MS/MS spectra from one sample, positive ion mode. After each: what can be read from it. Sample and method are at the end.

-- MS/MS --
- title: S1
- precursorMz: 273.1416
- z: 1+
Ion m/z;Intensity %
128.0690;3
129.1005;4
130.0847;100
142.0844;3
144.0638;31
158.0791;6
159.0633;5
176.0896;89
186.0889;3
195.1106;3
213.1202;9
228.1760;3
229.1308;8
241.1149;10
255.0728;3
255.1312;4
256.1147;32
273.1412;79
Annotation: Ion C12H21N2O5+, likely [M+H]+ of C12H20N2O5; structure open. Class: Carboxylic acids and derivatives. Retention 2.0 min.
Peaks:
m/z 273.1412 precursor
m/z 256.1147 C12H18NO5+ loss of NH3
m/z 241.1149 C11H17N2O4+ loss of CH4O
m/z 213.1202 C10H17N2O3+ loss of C2H4O2
m/z 176.0896 C7H14NO4+ loss of C5H7NO
m/z 159.0633 C7H11O4+
m/z 158.0791 C7H12NO3+
m/z 144.0638 C6H10NO3+
m/z 130.0847 C6H12NO2+

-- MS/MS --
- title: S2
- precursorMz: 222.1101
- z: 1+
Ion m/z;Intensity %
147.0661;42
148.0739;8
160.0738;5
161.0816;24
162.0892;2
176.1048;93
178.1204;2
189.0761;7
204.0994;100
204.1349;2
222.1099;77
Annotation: Ion C12H16NO3+, likely [M+H]+ of C12H15NO3; structure open. Retention 2.0 min.
Peaks:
m/z 222.1099 precursor
m/z 204.0994 C12H14NO2+ loss of H2O
m/z 176.1048 C11H14NO+ loss of CH2O2
m/z 161.0816 C10H11NO+•
m/z 160.0738 C10H10NO+ loss of C2H6O2
m/z 148.0739 C9H10NO+ loss of C3H6O2
m/z 147.0661 C9H9NO+•

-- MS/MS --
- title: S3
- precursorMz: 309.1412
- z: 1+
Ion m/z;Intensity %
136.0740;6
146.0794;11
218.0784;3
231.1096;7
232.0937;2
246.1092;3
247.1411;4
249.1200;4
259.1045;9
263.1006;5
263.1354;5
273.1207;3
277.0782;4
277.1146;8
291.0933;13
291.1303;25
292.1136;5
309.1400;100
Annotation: Composition C15H21N2O5+; not identified further. Retention 2.0 min.
Peaks:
m/z 309.1400 precursor
m/z 292.1136 C15H18NO5+ loss of NH3
m/z 291.1303 C15H19N2O4+ loss of H2O
m/z 277.1146 C14H17N2O4+ loss of CH4O
m/z 273.1207 C15H17N2O3+ loss of 2 H2O
m/z 263.1354 C14H19N2O3+ loss of CH2O2
m/z 259.1045 C14H15N2O3+ loss of CH6O2
m/z 249.1200 C13H17N2O3+ loss of C2H4O2
m/z 247.1411 C14H19N2O2+ loss of CH2O3
m/z 246.1092 C14H16NO3+ loss of CH5NO2
m/z 232.0937 C13H14NO3+ loss of C2H7NO2
m/z 231.1096 C13H15N2O2+ loss of C2H6O3
m/z 218.0784 C12H12NO3+ loss of C3H9NO2
m/z 146.0794 C6H12NO3+
m/z 136.0740 C8H10NO+

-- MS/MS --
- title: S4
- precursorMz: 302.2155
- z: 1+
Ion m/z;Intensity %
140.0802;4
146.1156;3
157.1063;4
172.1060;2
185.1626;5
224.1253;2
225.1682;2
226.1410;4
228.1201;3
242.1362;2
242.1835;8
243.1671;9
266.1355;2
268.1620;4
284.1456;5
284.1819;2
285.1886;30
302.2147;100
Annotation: Ion C13H28N5O3+, likely [M+H]+ of C13H27N5O3; structure open. Class: Carboxylic acids and derivatives. Retention 2.0 min.
Peaks:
m/z 302.2147 precursor
m/z 285.1886 C13H25N4O3+ loss of NH3
m/z 243.1671 C12H23N2O3+ loss of CH5N3
m/z 242.1835 C12H24N3O2+ loss of CH4N2O
m/z 225.1682 C11H21N4O+ loss of C2H7NO2
m/z 185.1626 C10H21N2O+
m/z 172.1060 C7H14N3O2+
m/z 157.1063 C6H13N4O+
m/z 146.1156 C7H16NO2+
m/z 140.0802 C6H10N3O+

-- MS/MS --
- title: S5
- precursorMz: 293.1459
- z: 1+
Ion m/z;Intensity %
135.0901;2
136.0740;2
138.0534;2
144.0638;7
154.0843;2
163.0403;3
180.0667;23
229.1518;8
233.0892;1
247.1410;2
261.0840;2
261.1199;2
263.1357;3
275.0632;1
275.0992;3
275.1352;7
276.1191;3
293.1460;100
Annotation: Best ion formula, uncertain: C15H21N2O4+. Retention 2.0 min.
Peaks:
m/z 293.1460 precursor
m/z 276.1191 C15H18NO4+ loss of NH3
m/z 275.1352 C15H19N2O3+ loss of H2O
m/z 263.1357 C14H19N2O3+ loss of CH2O
m/z 261.1199 C14H17N2O3+ loss of CH4O
m/z 247.1410 C14H19N2O2+ loss of CH2O2
m/z 233.0892 C12H13N2O3+ loss of C3H8O
m/z 180.0667 C12H8N2+•
m/z 154.0843 C8H12NO2+
m/z 144.0638 C6H10NO3+
m/z 138.0534 C7H8NO2+
m/z 136.0740 C8H10NO+
m/z 135.0901 C8H11N2+

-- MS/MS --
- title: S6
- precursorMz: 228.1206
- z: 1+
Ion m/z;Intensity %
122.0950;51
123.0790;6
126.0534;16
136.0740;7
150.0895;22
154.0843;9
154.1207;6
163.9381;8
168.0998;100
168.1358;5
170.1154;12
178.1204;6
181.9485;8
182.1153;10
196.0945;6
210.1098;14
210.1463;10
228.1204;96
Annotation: Composition C11H18NO4+; not identified further. Retention 2.0 min.
Peaks:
m/z 228.1204 precursor
m/z 210.1098 C11H16NO3+ loss of H2O
m/z 196.0945 C10H14NO3+ loss of CH4O
m/z 182.1153 C10H16NO2+ loss of CH2O2
m/z 170.1154 C9H16NO2+ loss of C2H2O2
m/z 168.0998 C9H14NO2+ loss of C2H4O2
m/z 154.1207 C9H16NO+ loss of C2H2O3
m/z 154.0843 C8H12NO2+ loss of C3H6O2
m/z 150.0895 C9H12NO+ loss of C2H6O3
m/z 136.0740 C8H10NO+ loss of C3H8O3
m/z 126.0534 C6H8NO2+
m/z 123.0790 C8H11O+
m/z 122.0950 C8H12N+

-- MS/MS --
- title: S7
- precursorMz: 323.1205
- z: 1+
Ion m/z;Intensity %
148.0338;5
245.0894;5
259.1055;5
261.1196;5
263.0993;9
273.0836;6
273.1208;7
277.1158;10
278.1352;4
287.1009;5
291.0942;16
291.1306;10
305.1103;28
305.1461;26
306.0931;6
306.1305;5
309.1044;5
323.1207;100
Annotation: Composition C15H19N2O6+; not identified further. Retention 2.1 min.
Peaks:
m/z 323.1207 precursor
m/z 309.1044 C14H17N2O6+ loss of CH2
m/z 306.0931 C15H16NO6+ loss of NH3
m/z 305.1103 C15H17N2O5+ loss of H2O
m/z 291.0942 C14H15N2O5+ loss of CH4O
m/z 277.1158 C14H17N2O4+ loss of CH2O2
m/z 273.0836 C14H13N2O4+ loss of CH6O2
m/z 263.0993 C13H15N2O4+ loss of C2H4O2
m/z 261.1196 C14H17N2O3+ loss of CH2O3
m/z 259.1055 C14H15N2O3+ loss of CH2O2 + H2O
m/z 245.0894 C13H13N2O3+ loss of C2H6O3

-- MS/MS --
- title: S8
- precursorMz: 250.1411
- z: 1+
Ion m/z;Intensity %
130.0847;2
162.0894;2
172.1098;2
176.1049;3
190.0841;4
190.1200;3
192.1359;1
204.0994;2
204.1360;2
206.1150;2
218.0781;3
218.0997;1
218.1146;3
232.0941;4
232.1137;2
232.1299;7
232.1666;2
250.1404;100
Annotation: Composition C14H20NO3+; not identified further. Retention 2.1 min.
Peaks:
m/z 250.1404 precursor
m/z 232.1299 C14H18NO2+ loss of H2O
m/z 218.1146 C13H16NO2+ loss of CH4O
m/z 206.1150 C12H16NO2+ loss of C2H4O
m/z 204.1360 C13H18NO+ loss of CH2O2
m/z 204.0994 C12H14NO2+ loss of C2H6O
m/z 192.1359 C12H18NO+ loss of C2H2O2
m/z 190.1200 C12H16NO+ loss of C2H4O2
m/z 190.0841 C11H12NO2+ loss of C3H8O
m/z 176.1049 C11H14NO+ loss of C3H6O2
m/z 172.1098 C12H14N+ loss of C2H6O3
m/z 162.0894 C10H12NO+ loss of C4H8O2
m/z 130.0847 C6H12NO2+

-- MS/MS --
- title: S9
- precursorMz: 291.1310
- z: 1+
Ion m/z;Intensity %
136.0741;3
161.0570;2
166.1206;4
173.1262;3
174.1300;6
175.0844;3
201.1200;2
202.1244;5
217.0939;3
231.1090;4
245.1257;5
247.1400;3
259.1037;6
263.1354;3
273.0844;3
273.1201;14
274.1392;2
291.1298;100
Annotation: Composition C15H19N2O4+; not identified further. Retention 2.1 min.
Peaks:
m/z 291.1298 precursor
m/z 273.1201 C15H17N2O3+ loss of H2O
m/z 263.1354 C14H19N2O3+ loss of CO
m/z 259.1037 C14H15N2O3+ loss of CH4O
m/z 245.1257 C14H17N2O2+ loss of CH2O2
m/z 217.0939 C12H13N2O2+ loss of C3H6O2
m/z 175.0844 C10H11N2O+
m/z 166.1206 C10H16NO+
m/z 161.0570 C10H9O2+
m/z 136.0741 C8H10NO+

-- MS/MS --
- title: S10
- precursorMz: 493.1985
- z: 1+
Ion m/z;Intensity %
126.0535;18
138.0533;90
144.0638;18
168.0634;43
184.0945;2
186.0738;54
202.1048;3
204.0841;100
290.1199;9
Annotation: Ion C20H33N2O12+, likely [M+H]+ of C20H32N2O12; structure open. Class: Organooxygen compounds. Retention 2.1 min.
Peaks:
m/z 290.1199 C12H20NO7+
m/z 204.0841 C8H14NO5+
m/z 186.0738 C8H12NO4+
m/z 168.0634 C8H10NO3+
m/z 144.0638 C6H10NO3+
m/z 138.0533 C7H8NO2+
m/z 126.0535 C6H8NO2+

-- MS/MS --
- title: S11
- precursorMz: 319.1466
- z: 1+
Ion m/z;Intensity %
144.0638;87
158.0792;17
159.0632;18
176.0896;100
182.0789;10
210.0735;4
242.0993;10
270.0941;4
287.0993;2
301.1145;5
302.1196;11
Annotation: Composition C13H23N2O7+; not identified further. Class: Carboxylic acids and derivatives. Retention 2.1 min.
Peaks:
m/z 302.1196 C13H20NO7+ loss of NH3
m/z 242.0993 C11H16NO5+ loss of C2H7NO2
m/z 210.0735 C10H12NO4+
m/z 182.0789 C9H12NO3+
m/z 176.0896 C7H14NO4+
m/z 159.0632 C7H11O4+
m/z 158.0792 C7H12NO3+
m/z 144.0638 C6H10NO3+

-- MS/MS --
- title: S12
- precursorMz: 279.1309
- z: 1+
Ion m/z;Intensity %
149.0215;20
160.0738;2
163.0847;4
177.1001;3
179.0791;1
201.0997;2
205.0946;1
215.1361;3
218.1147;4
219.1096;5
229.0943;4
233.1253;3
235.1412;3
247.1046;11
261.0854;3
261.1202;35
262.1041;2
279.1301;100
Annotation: Composition C14H19N2O4+; not identified further. Retention 2.1 min.
Peaks:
m/z 279.1301 precursor
m/z 262.1041 C14H16NO4+ loss of NH3
m/z 261.1202 C14H17N2O3+ loss of H2O
m/z 247.1046 C13H15N2O3+ loss of CH4O
m/z 235.1412 C13H19N2O2+ loss of CO2
m/z 233.1253 C13H17N2O2+ loss of CH2O2
m/z 229.0943 C13H13N2O2+ loss of CH6O2
m/z 219.1096 C12H15N2O2+ loss of C2H4O2
m/z 218.1147 C13H16NO2+ loss of CH3NO2
m/z 201.0997 C12H13N2O+ loss of C2H6O3
m/z 179.0791 C9H11N2O2+
m/z 177.1001 C10H13N2O+
m/z 163.0847 C9H11N2O+
m/z 160.0738 C10H10NO+
m/z 149.0215 C8H5O3+

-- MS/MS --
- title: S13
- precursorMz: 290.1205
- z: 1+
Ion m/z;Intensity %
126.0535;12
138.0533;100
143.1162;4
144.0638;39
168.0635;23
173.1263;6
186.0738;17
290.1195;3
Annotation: Composition C12H20NO7+; not identified further. Class: Organooxygen compounds. Retention 2.2 min.
Peaks:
m/z 290.1195 precursor
m/z 186.0738 C8H12NO4+
m/z 168.0635 C8H10NO3+
m/z 144.0638 C6H10NO3+
m/z 138.0533 C7H8NO2+
m/z 126.0535 C6H8NO2+

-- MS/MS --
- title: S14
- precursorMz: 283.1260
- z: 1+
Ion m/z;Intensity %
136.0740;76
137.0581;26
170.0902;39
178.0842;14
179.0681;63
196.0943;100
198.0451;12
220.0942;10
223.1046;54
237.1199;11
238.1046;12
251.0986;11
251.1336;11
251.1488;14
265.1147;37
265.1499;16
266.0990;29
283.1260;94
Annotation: Composition C13H19N2O5+; not identified further. Class: Carboxylic acids and derivatives. Retention 2.2 min.
Peaks:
m/z 283.1260 precursor
m/z 266.0990 C13H16NO5+ loss of NH3
m/z 265.1147 C13H17N2O4+ loss of H2O
m/z 238.1046 C12H16NO4+ loss of CH3NO
m/z 237.1199 C12H17N2O3+ loss of CH2O2
m/z 223.1046 C11H15N2O3+ loss of C2H4O2
m/z 220.0942 C12H14NO3+ loss of CH5NO2
m/z 196.0943 C10H14NO3+ loss of C3H5NO2
m/z 179.0681 C10H11O3+
m/z 178.0842 C10H12NO2+
m/z 137.0581 C8H9O2+
m/z 136.0740 C8H10NO+

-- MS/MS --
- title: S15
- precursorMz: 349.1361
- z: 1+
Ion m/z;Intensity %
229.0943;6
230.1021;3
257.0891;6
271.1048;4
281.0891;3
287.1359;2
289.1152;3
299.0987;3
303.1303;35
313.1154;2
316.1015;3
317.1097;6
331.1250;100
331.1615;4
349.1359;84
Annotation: Ion C17H21N2O6+, likely [M+H]+ of C17H20N2O6; structure open. Retention 2.2 min.
Peaks:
m/z 349.1359 precursor
m/z 331.1250 C17H19N2O5+ loss of H2O
m/z 317.1097 C16H17N2O5+ loss of CH4O
m/z 303.1303 C16H19N2O4+ loss of CH2O2
m/z 257.0891 C14H13N2O3+ loss of C3H8O3
m/z 229.0943 C13H13N2O2+

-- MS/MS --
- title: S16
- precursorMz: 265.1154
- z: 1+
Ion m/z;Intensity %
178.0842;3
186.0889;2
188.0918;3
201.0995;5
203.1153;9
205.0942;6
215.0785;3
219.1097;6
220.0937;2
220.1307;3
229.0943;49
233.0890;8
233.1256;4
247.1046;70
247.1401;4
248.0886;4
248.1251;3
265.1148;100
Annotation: Composition C13H17N2O4+; not identified further. Retention 2.2 min.
Peaks:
m/z 265.1148 precursor
m/z 248.0886 C13H14NO4+ loss of NH3
m/z 247.1046 C13H15N2O3+ loss of H2O
m/z 233.0890 C12H13N2O3+ loss of CH4O
m/z 229.0943 C13H13N2O2+ loss of 2 H2O
m/z 219.1097 C12H15N2O2+ loss of CH2O2
m/z 205.0942 C11H13N2O2+ loss of C2H4O2
m/z 203.1153 C12H15N2O+ loss of CH2O3
m/z 201.0995 C12H13N2O+ loss of CH2O2 + H2O

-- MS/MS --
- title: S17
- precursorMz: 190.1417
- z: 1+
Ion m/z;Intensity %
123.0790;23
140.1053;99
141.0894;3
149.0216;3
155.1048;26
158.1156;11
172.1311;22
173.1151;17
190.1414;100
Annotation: Composition C9H20NO3+; not identified further. Retention 2.2 min.
Peaks:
m/z 190.1414 precursor
m/z 173.1151 C9H17O3+ loss of NH3
m/z 172.1311 C9H18NO2+ loss of H2O
m/z 158.1156 C8H16NO2+ loss of CH4O
m/z 155.1048 C9H15O2+ loss of H2O + NH3
m/z 140.1053 C8H14NO+ loss of CH6O2
m/z 123.0790 C8H11O+ loss of CH9NO2

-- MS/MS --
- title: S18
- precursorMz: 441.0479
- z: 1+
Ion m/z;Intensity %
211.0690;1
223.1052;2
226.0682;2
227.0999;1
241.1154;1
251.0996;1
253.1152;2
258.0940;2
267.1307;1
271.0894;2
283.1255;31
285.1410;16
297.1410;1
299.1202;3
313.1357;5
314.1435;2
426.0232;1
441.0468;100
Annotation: No annotation. Retention 2.2 min.

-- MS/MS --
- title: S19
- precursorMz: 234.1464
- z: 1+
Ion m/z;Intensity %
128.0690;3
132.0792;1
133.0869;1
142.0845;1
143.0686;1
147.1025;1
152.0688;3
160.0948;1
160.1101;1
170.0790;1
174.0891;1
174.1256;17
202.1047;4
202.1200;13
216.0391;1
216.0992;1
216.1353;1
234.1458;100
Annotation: Composition C14H20NO2+; not identified further. Retention 2.2 min.
Peaks:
m/z 234.1458 precursor
m/z 216.1353 C14H18NO+ loss of H2O
m/z 202.1200 C13H16NO+ loss of CH4O
m/z 174.1256 C12H16N+ loss of C2H4O2
m/z 174.0891 C11H12NO+ loss of C3H8O
m/z 160.1101 C11H14N+ loss of C3H6O2
m/z 152.0688 C8H10NO2+ loss of C6H10
m/z 142.0845 C7H12NO2+ loss of C7H8
m/z 132.0792 C9H10N+
m/z 128.0690 C6H10NO2+

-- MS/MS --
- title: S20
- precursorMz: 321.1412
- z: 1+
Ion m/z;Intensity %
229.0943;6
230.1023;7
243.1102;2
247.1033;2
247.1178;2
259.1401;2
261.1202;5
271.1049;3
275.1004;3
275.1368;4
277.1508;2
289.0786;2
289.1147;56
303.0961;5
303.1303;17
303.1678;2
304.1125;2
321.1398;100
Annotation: Composition C16H21N2O5+; not identified further. Retention 2.2 min.
Peaks:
m/z 321.1398 precursor
m/z 303.1303 C16H19N2O4+ loss of H2O
m/z 289.1147 C15H17N2O4+ loss of CH4O
m/z 275.1368 C15H19N2O3+ loss of CH2O2
m/z 275.1004 C14H15N2O4+ loss of C2H6O
m/z 271.1049 C15H15N2O3+ loss of CH6O2
m/z 261.1202 C14H17N2O3+ loss of C2H4O2
m/z 230.1023 C13H14N2O2+•
m/z 229.0943 C13H13N2O2+ loss of C3H8O3

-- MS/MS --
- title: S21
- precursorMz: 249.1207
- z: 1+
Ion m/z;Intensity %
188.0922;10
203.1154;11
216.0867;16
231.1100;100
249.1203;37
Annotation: Composition C13H17N2O3+; not identified further. Retention 2.2 min.
Peaks:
m/z 249.1203 precursor
m/z 231.1100 C13H15N2O2+ loss of H2O
m/z 216.0867 C12H12N2O2+•
m/z 203.1154 C12H15N2O+ loss of CH2O2

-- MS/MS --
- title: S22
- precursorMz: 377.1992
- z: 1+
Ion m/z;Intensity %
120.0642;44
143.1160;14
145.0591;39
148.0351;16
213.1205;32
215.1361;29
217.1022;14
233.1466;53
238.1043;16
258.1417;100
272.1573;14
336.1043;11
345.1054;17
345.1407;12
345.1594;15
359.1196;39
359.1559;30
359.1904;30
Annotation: Ion C15H29N4O7+, likely [M+H]+ of C15H28N4O7; structure open. Retention 2.2 min.
Peaks:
m/z 272.1573 C12H22N3O4+
m/z 258.1417 C11H20N3O4+
m/z 238.1043 C12H16NO4+
m/z 233.1466 C10H21N2O4+
m/z 215.1361 C10H19N2O3+
m/z 213.1205 C10H17N2O3+
m/z 145.0591 C5H9N2O3+
m/z 143.1160 C7H15N2O+
m/z 120.0642 C4H10NO3+

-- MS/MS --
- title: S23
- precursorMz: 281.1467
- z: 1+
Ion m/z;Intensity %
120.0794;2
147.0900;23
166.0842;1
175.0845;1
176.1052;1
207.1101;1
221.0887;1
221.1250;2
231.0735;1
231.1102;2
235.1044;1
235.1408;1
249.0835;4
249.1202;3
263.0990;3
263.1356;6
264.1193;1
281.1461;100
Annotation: Composition C14H21N2O4+; not identified further. Retention 2.3 min.
Peaks:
m/z 281.1461 precursor
m/z 264.1193 C14H18NO4+ loss of NH3
m/z 263.1356 C14H19N2O3+ loss of H2O
m/z 249.1202 C13H17N2O3+ loss of CH4O
m/z 235.1408 C13H19N2O2+ loss of CH2O2
m/z 235.1044 C12H15N2O3+ loss of C2H6O
m/z 231.1102 C13H15N2O2+ loss of CH6O2
m/z 221.1250 C12H17N2O2+ loss of C2H4O2
m/z 221.0887 C11H13N2O3+ loss of C3H8O
m/z 207.1101 C11H15N2O2+ loss of C3H6O2
m/z 176.1052 C11H14NO+
m/z 175.0845 C10H11N2O+
m/z 166.0842 C9H12NO2+
m/z 147.0900 C9H11N2+
m/z 120.0794 C8H10N+

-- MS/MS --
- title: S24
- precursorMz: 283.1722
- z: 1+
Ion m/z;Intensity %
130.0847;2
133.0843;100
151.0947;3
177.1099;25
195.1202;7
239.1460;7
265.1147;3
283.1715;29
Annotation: [M+H]+ of C12H26O7: Hexaethylene glycol, OCCOCCOCCOCCOCCOCCO. Class: Organooxygen compounds. Retention 2.3 min.
Peaks:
m/z 283.1715 precursor
m/z 239.1460 C10H23O6+ loss of C2H4O
m/z 195.1202 C8H19O5+ loss of C4H8O2
m/z 177.1099 C8H17O4+
m/z 133.0843 C6H13O3+
Structure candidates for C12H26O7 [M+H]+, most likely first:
Hexaethylene glycol, OCCOCCOCCOCCOCCOCCO 96%
not listed 4%

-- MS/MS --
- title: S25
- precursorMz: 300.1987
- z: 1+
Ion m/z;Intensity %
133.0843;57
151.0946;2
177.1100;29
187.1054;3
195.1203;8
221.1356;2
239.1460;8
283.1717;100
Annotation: [M+NH4]+ of C12H26O7: Hexaethylene glycol, OCCOCCOCCOCCOCCOCCO. Class: Organooxygen compounds. Retention 2.3 min.
Peaks:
m/z 283.1717 C12H27O7+ loss of NH3
m/z 239.1460 C10H23O6+ loss of C2H7NO
m/z 195.1203 C8H19O5+
m/z 133.0843 C6H13O3+
Structure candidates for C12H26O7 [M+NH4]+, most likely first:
Hexaethylene glycol, OCCOCCOCCOCCOCCOCCO 97%
not listed 3%

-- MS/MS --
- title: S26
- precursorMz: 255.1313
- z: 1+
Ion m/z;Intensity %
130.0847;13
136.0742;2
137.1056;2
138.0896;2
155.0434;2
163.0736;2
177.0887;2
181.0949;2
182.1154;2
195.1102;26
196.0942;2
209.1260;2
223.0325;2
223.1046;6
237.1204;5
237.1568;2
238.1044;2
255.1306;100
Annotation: Composition C12H19N2O4+; not identified further. Retention 2.3 min.
Peaks:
m/z 255.1306 precursor
m/z 238.1044 C12H16NO4+ loss of NH3
m/z 237.1204 C12H17N2O3+ loss of H2O
m/z 223.1046 C11H15N2O3+ loss of CH4O
m/z 209.1260 C11H17N2O2+ loss of CH2O2
m/z 196.0942 C10H14NO3+ loss of C2H5NO
m/z 195.1102 C10H15N2O2+ loss of C2H4O2
m/z 182.1154 C10H16NO2+ loss of C2H3NO2
m/z 181.0949 C9H13N2O2+ loss of C3H6O2
m/z 177.0887 C11H13O2+ loss of CH6N2O2
m/z 163.0736 C10H11O2+ loss of C2H8N2O2
m/z 155.0434 C6H7N2O3+
m/z 138.0896 C8H12NO+
m/z 137.1056 C8H13N2+
m/z 136.0742 C8H10NO+
m/z 130.0847 C6H12NO2+

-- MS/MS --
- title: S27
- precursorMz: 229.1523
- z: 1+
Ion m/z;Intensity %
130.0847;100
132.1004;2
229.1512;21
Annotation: Ion C11H21N2O3+, likely [M+H]+ of C11H20N2O3; structure open. Class: Carboxylic acids and derivatives. Retention 2.3 min.
Peaks:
m/z 229.1512 precursor
m/z 130.0847 C6H12NO2+ loss of C5H9NO

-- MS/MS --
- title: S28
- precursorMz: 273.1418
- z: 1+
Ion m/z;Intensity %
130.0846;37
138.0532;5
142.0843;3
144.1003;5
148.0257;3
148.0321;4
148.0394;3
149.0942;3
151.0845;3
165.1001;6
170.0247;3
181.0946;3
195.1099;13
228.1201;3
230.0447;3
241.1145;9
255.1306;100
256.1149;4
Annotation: Ion C12H21N2O5+, likely [M+H]+ of C12H20N2O5; structure open. Class: Carboxylic acids and derivatives. Retention 2.3 min.
Peaks:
m/z 256.1149 C12H18NO5+ loss of NH3
m/z 255.1306 C12H19N2O4+ loss of H2O
m/z 241.1145 C11H17N2O4+ loss of CH4O
m/z 195.1099 C10H15N2O2+ loss of C2H6O3
m/z 165.1001 C9H13N2O+
m/z 144.1003 C7H14NO2+
m/z 138.0532 C7H8NO2+
m/z 130.0846 C6H12NO2+

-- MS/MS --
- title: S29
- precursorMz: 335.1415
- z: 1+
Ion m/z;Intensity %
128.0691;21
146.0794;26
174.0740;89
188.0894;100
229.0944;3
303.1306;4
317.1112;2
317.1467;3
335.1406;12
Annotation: Ion C13H23N2O8+, likely [M+H]+ of C13H22N2O8; structure open. Class: Carboxylic acids and derivatives. Retention 2.3 min.
Peaks:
m/z 335.1406 precursor
m/z 188.0894 C8H14NO4+
m/z 174.0740 C7H12NO4+
m/z 146.0794 C6H12NO3+
m/z 128.0691 C6H10NO2+
Structure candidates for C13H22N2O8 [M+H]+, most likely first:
COC(=O)CN(CCN(CC(=O)OC)CC(=O)OC)CC(=O)O 31%
not listed 69%

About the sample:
Acquired on: Orbitrap Fusion
Preparation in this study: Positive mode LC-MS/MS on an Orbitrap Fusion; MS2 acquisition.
Method: positive mode, MS2, Orbitrap Fusion
Title: DOM Interlab-LCMS 2021 - lab20
